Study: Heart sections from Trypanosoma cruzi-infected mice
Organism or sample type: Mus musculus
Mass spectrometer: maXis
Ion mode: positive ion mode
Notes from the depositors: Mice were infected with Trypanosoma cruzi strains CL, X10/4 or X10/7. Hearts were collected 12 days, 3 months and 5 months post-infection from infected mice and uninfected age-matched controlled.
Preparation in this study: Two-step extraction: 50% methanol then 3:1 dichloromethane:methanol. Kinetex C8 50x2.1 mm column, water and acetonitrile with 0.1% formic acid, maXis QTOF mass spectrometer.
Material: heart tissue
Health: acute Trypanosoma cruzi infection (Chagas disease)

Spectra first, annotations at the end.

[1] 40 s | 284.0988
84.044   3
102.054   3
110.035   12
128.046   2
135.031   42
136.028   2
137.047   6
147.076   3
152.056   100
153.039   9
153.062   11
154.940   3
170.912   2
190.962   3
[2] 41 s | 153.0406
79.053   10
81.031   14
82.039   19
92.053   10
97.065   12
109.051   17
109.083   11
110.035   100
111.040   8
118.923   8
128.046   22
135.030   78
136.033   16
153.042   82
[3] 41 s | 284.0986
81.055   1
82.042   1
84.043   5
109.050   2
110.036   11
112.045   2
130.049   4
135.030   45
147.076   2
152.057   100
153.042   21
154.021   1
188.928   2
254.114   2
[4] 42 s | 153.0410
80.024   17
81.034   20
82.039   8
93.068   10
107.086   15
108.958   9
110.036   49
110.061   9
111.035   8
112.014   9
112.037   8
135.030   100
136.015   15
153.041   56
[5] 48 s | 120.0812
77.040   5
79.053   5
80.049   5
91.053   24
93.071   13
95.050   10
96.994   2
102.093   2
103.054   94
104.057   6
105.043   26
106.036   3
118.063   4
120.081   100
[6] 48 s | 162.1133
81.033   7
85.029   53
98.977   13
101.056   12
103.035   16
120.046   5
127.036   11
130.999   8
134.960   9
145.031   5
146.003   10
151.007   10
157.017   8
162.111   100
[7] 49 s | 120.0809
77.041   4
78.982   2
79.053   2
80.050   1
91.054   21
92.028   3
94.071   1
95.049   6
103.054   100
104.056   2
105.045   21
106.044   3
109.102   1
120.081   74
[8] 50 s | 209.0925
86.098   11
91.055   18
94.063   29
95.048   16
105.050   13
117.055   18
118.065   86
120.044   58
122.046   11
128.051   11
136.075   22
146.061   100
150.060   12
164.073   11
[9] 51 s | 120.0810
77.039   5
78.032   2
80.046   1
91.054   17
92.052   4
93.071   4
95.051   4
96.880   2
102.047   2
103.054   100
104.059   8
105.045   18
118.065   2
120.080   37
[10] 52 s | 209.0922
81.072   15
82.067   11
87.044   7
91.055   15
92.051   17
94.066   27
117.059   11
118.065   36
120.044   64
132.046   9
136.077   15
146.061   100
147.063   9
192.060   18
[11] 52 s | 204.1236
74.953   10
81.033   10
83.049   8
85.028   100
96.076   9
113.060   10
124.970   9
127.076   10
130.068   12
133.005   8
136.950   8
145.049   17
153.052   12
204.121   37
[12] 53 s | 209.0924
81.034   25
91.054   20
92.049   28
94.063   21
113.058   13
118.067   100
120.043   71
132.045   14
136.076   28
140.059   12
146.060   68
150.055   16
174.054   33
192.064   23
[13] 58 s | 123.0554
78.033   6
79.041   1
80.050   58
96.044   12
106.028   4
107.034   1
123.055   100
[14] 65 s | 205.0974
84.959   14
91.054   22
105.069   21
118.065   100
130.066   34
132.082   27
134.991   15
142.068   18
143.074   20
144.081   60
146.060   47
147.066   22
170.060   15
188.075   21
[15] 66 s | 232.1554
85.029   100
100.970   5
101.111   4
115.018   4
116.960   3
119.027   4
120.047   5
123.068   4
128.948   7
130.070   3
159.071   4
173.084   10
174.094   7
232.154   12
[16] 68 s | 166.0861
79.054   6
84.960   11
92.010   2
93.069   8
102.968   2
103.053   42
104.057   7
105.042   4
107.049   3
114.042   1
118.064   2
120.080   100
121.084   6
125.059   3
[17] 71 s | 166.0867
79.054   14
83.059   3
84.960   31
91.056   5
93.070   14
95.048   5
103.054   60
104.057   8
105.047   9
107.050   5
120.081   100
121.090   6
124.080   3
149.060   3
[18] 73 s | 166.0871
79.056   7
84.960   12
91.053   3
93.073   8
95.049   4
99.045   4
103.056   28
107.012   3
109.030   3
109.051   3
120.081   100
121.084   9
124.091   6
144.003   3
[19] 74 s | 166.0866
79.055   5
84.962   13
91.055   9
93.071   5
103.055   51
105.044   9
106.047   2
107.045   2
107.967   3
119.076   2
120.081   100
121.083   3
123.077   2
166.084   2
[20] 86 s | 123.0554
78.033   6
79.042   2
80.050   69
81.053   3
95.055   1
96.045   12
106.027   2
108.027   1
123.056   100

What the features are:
1 (284.0988): Ion C10H14N5O5+, likely [M+H]+ of C10H13N5O5; structure open. Likely class: Purine nucleosides.
Annotated peaks: 110.035 C4H4N3O+ (C6H10N2O4 lost); 135.031 C5H3N4O+ (C5H11NO4 lost); 137.047 C5H5N4O+ (C5H9NO4 lost); 152.056 C5H6N5O+ (C5H8O4 lost); 153.039 C5H5N4O2+ (C5H9NO3 lost)
Ranked candidates for C10H13N5O5 [M+H]+: 0.42 Guanosine, Nc1nc2c(ncn2C2OC(CO)C(O)C2O)c(=O)[nH]1; 0.58 none of these
2 (153.0406): Ion C5H5N4O2+, likely [M+H]+ of C5H4N4O2; structure open.
Annotated peaks: 82.039 C3H4N3+ (C2HNO2 lost); 109.051 C4H5N4+ (CO2 lost); 110.035 C4H4N3O+ (HNCO lost); 135.030 C5H3N4O+ (H2O lost); 153.042 C5H5N4O2+ (precursor)
Ranked candidates for C5H4N4O2 [M+H]+: 0.08 3-hydroxy-7H-purin-6-one, O=c1ncn(O)c2nc[nH]c12; 0.05 Oxypurinol, O=c1nc2[nH][nH]cc-2c(=O)[nH]1; 0.03 3-hydroxy-7H-purin-2-one, O=c1ncc2[nH]cnc2n1O; 0.84 none of these
3 (284.0986): Ion C10H14N5O5+, likely [M+H]+ of C10H13N5O5; structure open. Likely class: Purine nucleosides.
Annotated peaks: 84.043 C4H6NO+; 130.049 C5H8NO3+ (C5H6N4O2 lost); 152.057 C5H6N5O+ (C5H8O4 lost); 153.042 C5H5N4O2+ (C5H9NO3 lost)
Ranked candidates for C10H13N5O5 [M+H]+: 0.42 Guanosine, Nc1nc2c(ncn2C2OC(CO)C(O)C2O)c(=O)[nH]1; 0.58 none of these
4 (153.0410): The ion is C5H5N4O2+.
Annotated peaks: 80.024 C3H2N3+ (C2H3NO2 lost); 110.036 C4H4N3O+ (HNCO lost); 112.014 C3H2N3O2+ (C2H3N lost); 135.030 C5H3N4O+ (H2O lost); 153.041 C5H5N4O2+ (precursor)
5 (120.0812): The ion is C8H10N+.
Annotated peaks: 77.040 C6H5+ (C2H5N lost); 79.053 C6H7+ (C2H3N lost); 80.049 C5H6N+ (C3H4 lost); 91.053 C7H7+ (CH3N lost); 93.071 C7H9+ (HCN lost); 103.054 C8H7+ (NH3 lost); 120.081 C8H10N+ (precursor)
6 (162.1133): No confident match or formula.
7 (120.0809): The ion is C8H10N+.
Annotated peaks: 91.054 C7H7+ (CH3N lost); 103.054 C8H7+ (NH3 lost); 120.081 C8H10N+ (precursor)
8 (209.0925): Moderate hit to Kynurenine, Nc1ccccc1C(=O)CC(N)C(=O)O; C10H12N2O3 as [M+H]+. The formula is firmer than the structure. Class: Organooxygen compounds.
Annotated peaks: 91.055 C7H7+ (C3H6N2O3 lost); 117.055 C5H9O3+ (C5H4N2 lost); 118.065 C8H8N+ (C2H5NO3 lost); 120.044 C7H6NO+ (C3H7NO2 lost); 128.051 C9H6N+ (CH7NO3 lost); 136.075 C8H10NO+ (C2H3NO2 lost); 146.061 C9H8NO+ (CH5NO2 lost)
9 (120.0810): The ion is C8H10N+.
Annotated peaks: 77.039 C6H5+ (C2H5N lost); 91.054 C7H7+ (CH3N lost); 103.054 C8H7+ (NH3 lost); 120.080 C8H10N+ (precursor)
10 (209.0922): Tentative: Kynurenine (C10H12N2O3, [M+H]+), Nc1ccccc1C(=O)CC(N)C(=O)O, or a close isomer.
Annotated peaks: 91.055 C7H7+ (C3H6N2O3 lost); 92.051 C6H6N+ (C4H7NO3 lost); 94.066 C6H8N+ (C4H5NO3 lost); 118.065 C8H8N+ (C2H5NO3 lost); 120.044 C7H6NO+ (C3H7NO2 lost); 132.046 C8H6NO+ (C2H7NO2 lost); 136.077 C8H10NO+ (C2H3NO2 lost); 146.061 C9H8NO+ (CH5NO2 lost)
11 (204.1236): The ion is C9H18NO4+.
Annotated peaks: 81.033 C5H5O+ (C4H13NO3 lost); 83.049 C5H7O+ (C4H11NO3 lost); 85.028 C4H5O2+ (C5H13NO2 lost); 113.060 C6H9O2+ (C3H9NO2 lost); 127.076 C7H11O2+ (C2H7NO2 lost); 145.049 C6H9O4+ (C3H9N lost); 204.121 C9H18NO4+ (precursor)
12 (209.0924): Level 3: C10H12N2O3 | [M+H]+ | Kynurenine or isomer | Nc1ccccc1C(=O)CC(N)C(=O)O. (Organic oxygen compounds / Organooxygen compounds).
Annotated peaks: 91.054 C7H7+ (C3H6N2O3 lost); 92.049 C6H6N+ (C4H7NO3 lost); 118.067 C8H8N+ (C2H5NO3 lost); 120.043 C7H6NO+ (C3H7NO2 lost); 132.045 C8H6NO+ (C2H7NO2 lost); 136.076 C8H10NO+ (C2H3NO2 lost); 146.060 C9H8NO+ (CH5NO2 lost); 150.055 C8H8NO2+ (C2H5NO lost); 174.054 C10H8NO2+ (H2O + NH3 lost); 192.064 C10H10NO3+ (NH3 lost)
13 (123.0554): Best structure, with high confidence: Nicotinamide, NC(=O)c1cccnc1 (C6H6N2O, [M+H]+). Likely class: Pyridines and derivatives.
Annotated peaks: 78.033 C5H4N+ (CH3NO lost); 80.050 C5H6N+ (HNCO lost); 96.044 C5H6NO+ (HCN lost); 106.028 C6H4NO+ (NH3 lost); 123.055 C6H7N2O+ (precursor)
Ranked candidates for C6H6N2O [M+H]+: 0.90 Nicotinamide, NC(=O)c1cccnc1; 0.10 none of these
14 (205.0974): Formula C11H12N2O2, ion [M+H]+. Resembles Tryptophan (NC(Cc1c[nH]c2ccccc12)C(=O)O) but not peak for peak; possibly an isomer. Belongs to Organoheterocyclic compounds / Indoles and derivatives.
Annotated peaks: 91.054 C7H7+ (C4H6N2O2 lost); 118.065 C8H8N+ (C3H5NO2 lost); 130.066 C9H8N+ (C2H5NO2 lost); 132.082 C9H10N+ (C2H3NO2 lost); 144.081 C10H10N+ (CH3NO2 lost); 146.060 C9H8NO+ (C2H5NO lost); 170.060 C11H8NO+ (H2O + NH3 lost)
15 (232.1554): The ion is C11H22NO4+.
Annotated peaks: 85.029 C4H5O2+ (C7H17NO2 lost); 232.154 C11H22NO4+ (precursor)
16 (166.0861): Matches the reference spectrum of Phenylalanine. Formula C9H11NO2, ion [M+H]+, structure NC(Cc1ccccc1)C(=O)O.
Annotated peaks: 79.054 C6H7+ (piece *c1ccccc1); 93.069 C7H9+ (piece *Cc1ccccc1); 103.053 C8H7+ (CH5NO2 lost); 107.049 C7H7O+ (C2H5NO lost); 120.080 C8H10N+ phenylalanine immonium
17 (166.0867): Best structure, with high confidence: Phenylalanine, NC(Cc1ccccc1)C(=O)O (C9H11NO2, [M+H]+). Likely class: Carboxylic acids and derivatives.
Annotated peaks: 79.054 C6H7+ (piece *c1ccccc1); 91.056 C7H7+ benzyl/tropylium; 93.070 C7H9+ (piece *Cc1ccccc1); 95.048 C6H7O+ (C3H5NO lost); 103.054 C8H7+ (CH5NO2 lost); 107.050 C7H7O+ (C2H5NO lost); 120.081 C8H10N+ phenylalanine immonium
Ranked candidates for C9H11NO2 [M+H]+: 0.92 Phenylalanine, NC(Cc1ccccc1)C(=O)O; 0.08 none of these
18 (166.0871): Tentative: Phenylalanine (C9H11NO2, [M+H]+), NC(Cc1ccccc1)C(=O)O, or a close isomer. Belongs to Carboxylic acids and derivatives.
Annotated peaks: 79.056 C6H7+ (C3H5NO2 lost); 91.053 C7H7+ (C2H5NO2 lost); 95.049 C6H7O+ (C3H5NO lost); 103.056 C8H7+ (CH5NO2 lost); 120.081 C8H10N+ (CH2O2 lost)
19 (166.0866): C9H11NO2, seen as [M+H]+. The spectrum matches Phenylalanine, NC(Cc1ccccc1)C(=O)O (MSI level 2).
Annotated peaks: 79.055 C6H7+ (piece *c1ccccc1); 91.055 C7H7+ benzyl/tropylium; 93.071 C7H9+ (piece *Cc1ccccc1); 103.055 C8H7+ (CH5NO2 lost); 120.081 C8H10N+ phenylalanine immonium; 166.084 C9H12NO2+ (precursor)
20 (123.0554): Best structure, with high confidence: Nicotinamide, NC(=O)c1cccnc1 (C6H6N2O, [M+H]+). Likely class: Pyridines and derivatives.
Annotated peaks: 78.033 C5H4N+ (CH3NO lost); 80.050 C5H6N+ (HNCO lost); 96.045 C5H6NO+ (HCN lost); 123.056 C6H7N2O+ (precursor)
Ranked candidates for C6H6N2O [M+H]+: 0.90 Nicotinamide, NC(=O)c1cccnc1; 0.10 none of these
